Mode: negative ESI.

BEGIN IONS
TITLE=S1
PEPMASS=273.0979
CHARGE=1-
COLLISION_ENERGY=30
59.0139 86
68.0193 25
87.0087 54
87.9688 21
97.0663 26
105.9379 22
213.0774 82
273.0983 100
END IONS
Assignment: Composition C12H17O7-; not identified further. It comes off at 173 s.
Assigned peaks: m/z 59.0139 C2H3O2-; m/z 87.0087 C3H3O3-; m/z 97.0663 C6H9O-; m/z 213.0774 C10H13O5- (loss of C2H4O2); m/z 273.0983 C12H17O7- (precursor)

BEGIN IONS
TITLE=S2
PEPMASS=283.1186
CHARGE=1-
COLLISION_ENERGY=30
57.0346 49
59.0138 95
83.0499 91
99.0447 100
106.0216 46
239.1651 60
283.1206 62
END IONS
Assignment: Composition C14H19O6-; not identified further. It comes off at 172 s.
Assigned peaks: m/z 57.0346 C3H5O-; m/z 59.0138 C2H3O2-; m/z 83.0499 C5H7O-; m/z 99.0447 C5H7O2-; m/z 283.1206 C14H19O6- (precursor)

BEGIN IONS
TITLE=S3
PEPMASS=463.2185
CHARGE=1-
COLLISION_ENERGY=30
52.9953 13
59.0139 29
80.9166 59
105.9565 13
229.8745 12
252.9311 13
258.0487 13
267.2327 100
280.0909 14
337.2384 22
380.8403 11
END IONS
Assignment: Composition C21H35O11-; not identified further. Another ion of the same compound would help confirm this. It comes off at 171 s.
Assigned peaks: m/z 59.0139 C2H3O2-; m/z 267.2327 C17H31O2-

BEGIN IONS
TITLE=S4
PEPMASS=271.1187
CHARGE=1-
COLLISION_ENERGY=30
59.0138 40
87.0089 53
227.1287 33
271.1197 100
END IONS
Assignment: Composition C13H19O6-; not identified further. It comes off at 172 s.
Assigned peaks: m/z 59.0138 C2H3O2-; m/z 87.0089 C3H3O3-; m/z 227.1287 C12H19O4- (loss of CO2); m/z 271.1197 C13H19O6- (precursor)

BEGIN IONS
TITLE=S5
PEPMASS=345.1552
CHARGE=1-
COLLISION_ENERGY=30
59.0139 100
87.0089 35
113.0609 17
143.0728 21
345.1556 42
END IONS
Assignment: Composition C16H25O8-; not identified further. It comes off at 172 s.
Assigned peaks: m/z 59.0139 C2H3O2-; m/z 87.0089 C3H3O3-; m/z 113.0609 C6H9O2-; m/z 345.1556 C16H25O8- (precursor)

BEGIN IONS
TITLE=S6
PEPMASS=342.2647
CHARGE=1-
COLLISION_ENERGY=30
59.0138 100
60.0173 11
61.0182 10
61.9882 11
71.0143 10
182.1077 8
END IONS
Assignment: Composition C19H36NO4-; not identified further. It comes off at 167 s.
Assigned peaks: m/z 59.0138 C2H3O2-; m/z 71.0143 C3H3O2-

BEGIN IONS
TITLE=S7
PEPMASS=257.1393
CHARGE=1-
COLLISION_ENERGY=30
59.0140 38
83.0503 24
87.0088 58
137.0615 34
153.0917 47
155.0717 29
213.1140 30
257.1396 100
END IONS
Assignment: Composition C13H21O5-; not identified further. It comes off at 169 s.
Assigned peaks: m/z 59.0140 C2H3O2-; m/z 83.0503 C5H7O-; m/z 87.0088 C3H3O3-; m/z 137.0615 C8H9O2-; m/z 153.0917 C9H13O2-; m/z 155.0717 C8H11O3-; m/z 213.1140 C11H17O4- (loss of C2H4O); m/z 257.1396 C13H21O5- (precursor)

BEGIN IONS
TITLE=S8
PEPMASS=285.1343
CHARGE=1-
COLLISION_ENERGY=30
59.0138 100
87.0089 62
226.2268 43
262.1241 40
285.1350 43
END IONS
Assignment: Composition C14H21O6-; not identified further. It comes off at 173 s.
Assigned peaks: m/z 59.0138 C2H3O2-; m/z 87.0089 C3H3O3-; m/z 285.1350 C14H21O6- (precursor)

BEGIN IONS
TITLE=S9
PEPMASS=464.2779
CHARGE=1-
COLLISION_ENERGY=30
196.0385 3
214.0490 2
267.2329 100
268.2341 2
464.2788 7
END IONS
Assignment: Fragments are those of a lysophosphatidylethanolamine. Mass fits LPE 17:1, C22H44NO7P, as [M-H]-. Double-bond position and branching are not determined. It comes off at 172 s.
Assigned peaks: m/z 267.2329 C17H31O2-; m/z 464.2788 C22H43NO7P- (precursor)

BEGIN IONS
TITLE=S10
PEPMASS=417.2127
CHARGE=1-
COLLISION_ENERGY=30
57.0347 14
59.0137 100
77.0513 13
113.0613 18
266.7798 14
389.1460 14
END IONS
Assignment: Composition C20H33O9-; not identified further. It comes off at 170 s.
Assigned peaks: m/z 57.0347 C3H5O-; m/z 59.0137 C2H3O2-; m/z 113.0613 C6H9O2-

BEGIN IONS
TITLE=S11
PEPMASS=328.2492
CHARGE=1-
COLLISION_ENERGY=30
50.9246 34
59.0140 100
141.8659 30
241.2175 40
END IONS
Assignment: Composition C18H34NO4-; not identified further. It comes off at 171 s.
Assigned peaks: m/z 59.0140 C2H3O2-; m/z 241.2175 C15H29O2- (loss of C3H5NO2)

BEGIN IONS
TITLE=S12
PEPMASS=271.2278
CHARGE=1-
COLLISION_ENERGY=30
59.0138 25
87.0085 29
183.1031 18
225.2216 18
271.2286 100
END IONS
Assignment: Composition C16H31O3-; not identified further. It comes off at 168 s.
Assigned peaks: m/z 59.0138 C2H3O2-; m/z 87.0085 C3H3O3-; m/z 225.2216 C15H29O- (loss of CH2O2); m/z 271.2286 C16H31O3- (precursor)

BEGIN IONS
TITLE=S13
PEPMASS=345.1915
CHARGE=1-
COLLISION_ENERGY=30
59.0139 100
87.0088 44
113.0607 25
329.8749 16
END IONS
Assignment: Composition C17H29O7-; not identified further. It comes off at 171 s.
Assigned peaks: m/z 59.0139 C2H3O2-; m/z 87.0088 C3H3O3-; m/z 113.0607 C6H9O2-

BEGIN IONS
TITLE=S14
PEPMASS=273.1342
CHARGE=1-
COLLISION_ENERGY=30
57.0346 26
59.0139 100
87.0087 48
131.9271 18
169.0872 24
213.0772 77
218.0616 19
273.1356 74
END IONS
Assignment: Composition C13H21O6-; not identified further. It comes off at 172 s.
Assigned peaks: m/z 57.0346 C3H5O-; m/z 59.0139 C2H3O2-; m/z 87.0087 C3H3O3-; m/z 169.0872 C9H13O3-; m/z 213.0772 C10H13O5- (loss of C3H8O); m/z 273.1356 C13H21O6- (precursor)

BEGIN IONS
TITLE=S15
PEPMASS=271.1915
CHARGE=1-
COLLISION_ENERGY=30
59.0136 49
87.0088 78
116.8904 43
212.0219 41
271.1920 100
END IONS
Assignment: Composition C15H27O4-; not identified further. It comes off at 171 s.
Assigned peaks: m/z 59.0136 C2H3O2-; m/z 87.0088 C3H3O3-; m/z 271.1920 C15H27O4- (precursor)

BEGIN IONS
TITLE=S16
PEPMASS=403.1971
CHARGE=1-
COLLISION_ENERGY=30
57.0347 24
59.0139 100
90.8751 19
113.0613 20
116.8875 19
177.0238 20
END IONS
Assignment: Composition C19H31O9-; not identified further. It comes off at 167 s.
Assigned peaks: m/z 57.0347 C3H5O-; m/z 59.0139 C2H3O2-; m/z 113.0613 C6H9O2-

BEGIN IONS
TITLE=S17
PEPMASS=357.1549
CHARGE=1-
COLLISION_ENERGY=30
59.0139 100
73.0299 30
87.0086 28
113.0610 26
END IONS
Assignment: Composition C17H25O8-; not identified further. It comes off at 168 s.
Assigned peaks: m/z 59.0139 C2H3O2-; m/z 73.0299 C3H5O2-; m/z 87.0086 C3H3O3-; m/z 113.0610 C6H9O2-

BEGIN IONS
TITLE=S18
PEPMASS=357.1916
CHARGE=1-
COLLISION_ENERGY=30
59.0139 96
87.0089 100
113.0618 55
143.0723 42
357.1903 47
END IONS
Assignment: Composition C18H29O7-; not identified further. It comes off at 170 s.
Assigned peaks: m/z 59.0139 C2H3O2-; m/z 87.0089 C3H3O3-; m/z 143.0723 C7H11O3-; m/z 357.1903 C18H29O7- (precursor)

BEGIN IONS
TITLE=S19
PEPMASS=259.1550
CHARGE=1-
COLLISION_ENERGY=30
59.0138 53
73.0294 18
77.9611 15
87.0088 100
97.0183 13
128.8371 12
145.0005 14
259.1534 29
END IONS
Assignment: Composition C13H23O5-; not identified further. It comes off at 167 s.
Assigned peaks: m/z 59.0138 C2H3O2-; m/z 73.0294 C3H5O2-; m/z 87.0088 C3H3O3-; m/z 259.1534 C13H23O5- (precursor)

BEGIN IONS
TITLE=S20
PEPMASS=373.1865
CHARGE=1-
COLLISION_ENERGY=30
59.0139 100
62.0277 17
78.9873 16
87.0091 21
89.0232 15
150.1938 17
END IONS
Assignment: Composition C18H29O8-; not identified further. It comes off at 173 s.
Assigned peaks: m/z 59.0139 C2H3O2-; m/z 87.0091 C3H3O3-

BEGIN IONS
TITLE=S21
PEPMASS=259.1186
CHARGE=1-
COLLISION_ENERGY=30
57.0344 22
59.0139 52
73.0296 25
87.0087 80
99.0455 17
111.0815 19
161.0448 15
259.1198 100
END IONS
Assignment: Composition C12H19O6-; not identified further. It comes off at 170 s.
Assigned peaks: m/z 57.0344 C3H5O-; m/z 59.0139 C2H3O2-; m/z 73.0296 C3H5O2-; m/z 87.0087 C3H3O3-; m/z 99.0455 C5H7O2-; m/z 111.0815 C7H11O-; m/z 161.0448 C6H9O5- (loss of C6H10O); m/z 259.1198 C12H19O6- (precursor)

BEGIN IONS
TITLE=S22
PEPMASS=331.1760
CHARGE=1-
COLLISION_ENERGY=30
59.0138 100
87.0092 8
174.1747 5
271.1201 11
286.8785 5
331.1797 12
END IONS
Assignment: Composition C16H27O7-; not identified further. It comes off at 169 s.
Assigned peaks: m/z 59.0138 C2H3O2-; m/z 87.0092 C3H3O3-; m/z 331.1797 C16H27O7- (precursor)

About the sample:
Sample origin: Caenorhabditis elegans
Instrument: Thermo Orbitrap ID-X Tribrid
Study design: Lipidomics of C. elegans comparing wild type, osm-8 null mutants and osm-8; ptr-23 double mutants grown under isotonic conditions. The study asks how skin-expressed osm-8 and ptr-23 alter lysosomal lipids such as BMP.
Method: negative mode lipidomics, C18
Genotype: wild type
Medium: NGM plates with OP50, 51 mM NaCl
Material: whole worms (day 1 adults)
Time: day 1 adult
Title: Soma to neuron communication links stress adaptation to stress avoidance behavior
